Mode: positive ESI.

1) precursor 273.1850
Mz = 67.0551; i = 213; ann = C5H7+
Mz = 91.0547; i = 186; ann = C7H7+
Mz = 105.0703; i = 279; ann = C8H9+
Mz = 109.0652; i = 178; ann = C7H9O+
Mz = 119.0858; i = 253; ann = C9H11+
Mz = 137.0598; i = 185; ann = C8H9O2+
Mz = 143.0857; i = 229; ann = C11H11+
Mz = 145.1012; i = 220; ann = C11H13+
Mz = 157.1013; i = 229; ann = C12H13+
Mz = 169.1011; i = 189; ann = C13H13+
Mz = 171.1169; i = 271; ann = C13H15+
Mz = 173.0962; i = 163; ann = C12H13O+
Mz = 197.1325; i = 370; ann = C15H17+ (loss of C3H8O2)
Mz = 199.1119; i = 182; ann = C14H15O+ (loss of C4H10O)
Mz = 211.1482; i = 234; ann = C16H19+ (loss of C2H6O2)
Mz = 213.1637; i = 234; ann = C16H21+ (loss of C2H4O2)
Mz = 255.1743; i = 607; ann = C18H23O+ (loss of H2O)
Mz = 273.1850; i = 999; ann = C18H25O2+ precursor
-> Ion formula C18H25O2+; adduct and structure open. Estimated probability 1.00. Collision energy 27.5.

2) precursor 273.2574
Mz = 67.0551; i = 88; ann = C5H7+
Mz = 69.0707; i = 289; ann = C5H9+
Mz = 79.0548; i = 78; ann = C6H7+
Mz = 81.0706; i = 247; ann = C6H9+
Mz = 83.0862; i = 81; ann = C6H11+
Mz = 93.0706; i = 171; ann = C7H9+
Mz = 95.0861; i = 245; ann = C7H11+
Mz = 107.0860; i = 300; ann = C8H11+
Mz = 109.1017; i = 226; ann = C8H13+
Mz = 121.1014; i = 200; ann = C9H13+
Mz = 135.1168; i = 90; ann = C10H15+
Mz = 149.1326; i = 332; ann = C11H17+
Mz = 163.1482; i = 999; ann = C12H19+
Mz = 177.1633; i = 96; ann = C13H21+ (loss of C7H12)
Mz = 191.1791; i = 130; ann = C14H23+ (loss of C6H10)
Mz = 217.1947; i = 86; ann = C16H25+ (loss of C4H8)
Mz = 231.2519; i = 81
Mz = 273.2580; i = 419; ann = C20H33+ precursor
-> Ion formula C20H33+; adduct and structure open. Estimated probability 1.00. Collision energy 27.5.

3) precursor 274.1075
Mz = 91.0548; i = 108; ann = C7H7+
Mz = 93.0704; i = 162; ann = C7H9+
Mz = 95.0496; i = 45; ann = C6H7O+
Mz = 103.0547; i = 120; ann = C8H7+
Mz = 121.0650; i = 999; ann = C8H9O+
Mz = 126.0552; i = 45; ann = C6H8NO2+
Mz = 154.0498; i = 175; ann = C7H8NO3+
Mz = 168.0656; i = 108; ann = C8H10NO3+
Mz = 274.1071; i = 437; ann = C15H16NO4+ precursor
-> Likely formula C15H15NO4 ([M+H]+, ion C15H16NO4+). Estimated probability 0.87. Collision energy 27.5.

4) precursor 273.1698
Mz = 57.0344; i = 351; ann = C3H5O+
Mz = 67.0550; i = 258; ann = C5H7+
Mz = 69.0707; i = 301; ann = C5H9+
Mz = 71.0499; i = 193; ann = C4H7O+
Mz = 79.0549; i = 455; ann = C6H7+
Mz = 81.0705; i = 264; ann = C6H9+
Mz = 93.0705; i = 498; ann = C7H9+
Mz = 95.0859; i = 194; ann = C7H11+
Mz = 107.0859; i = 225; ann = C8H11+
Mz = 121.1014; i = 601; ann = C9H13+
Mz = 123.0806; i = 170; ann = C8H11O+
Mz = 135.1169; i = 256; ann = C10H15+
Mz = 139.1116; i = 297; ann = C9H15O+
Mz = 145.1010; i = 189; ann = C11H13+
Mz = 153.1275; i = 286; ann = C10H17O+
Mz = 163.1119; i = 291; ann = C11H15O+
Mz = 181.1224; i = 283; ann = C11H17O2+ (loss of C3H8O3)
Mz = 273.1685; i = 999; ann = C14H25O5+ precursor
-> Ion formula C14H25O5+; adduct and structure open. Estimated probability 0.97. Collision energy 27.5.
Structure candidates for C14H24O5 [M+H]+, most likely first: O=C1CCCCCCCCCC(=O)OC(CO)CO1 (in silico), p=0.07 | something else, p=0.93

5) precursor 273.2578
Mz = 55.0551; i = 75; ann = C4H7+
Mz = 67.0551; i = 80; ann = C5H7+
Mz = 69.0708; i = 297; ann = C5H9+
Mz = 81.0707; i = 264; ann = C6H9+
Mz = 83.0863; i = 87; ann = C6H11+
Mz = 93.0705; i = 194; ann = C7H9+
Mz = 95.0861; i = 236; ann = C7H11+
Mz = 107.0861; i = 348; ann = C8H11+
Mz = 109.1017; i = 235; ann = C8H13+
Mz = 119.0860; i = 75; ann = C9H11+
Mz = 121.1015; i = 216; ann = C9H13+
Mz = 135.1171; i = 112; ann = C10H15+
Mz = 149.1327; i = 355; ann = C11H17+
Mz = 163.1483; i = 999; ann = C12H19+
Mz = 177.1641; i = 87; ann = C13H21+ (loss of C7H12)
Mz = 191.1796; i = 157; ann = C14H23+ (loss of C6H10)
Mz = 217.1954; i = 87; ann = C16H25+ (loss of C4H8)
Mz = 273.2579; i = 400; ann = C20H33+ precursor
-> Ion formula C20H33+; adduct and structure open. Estimated probability 1.00. Collision energy 27.5.

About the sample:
Source given for the study: Sagittaria trifolia
MS platform: Q Exactive
Project: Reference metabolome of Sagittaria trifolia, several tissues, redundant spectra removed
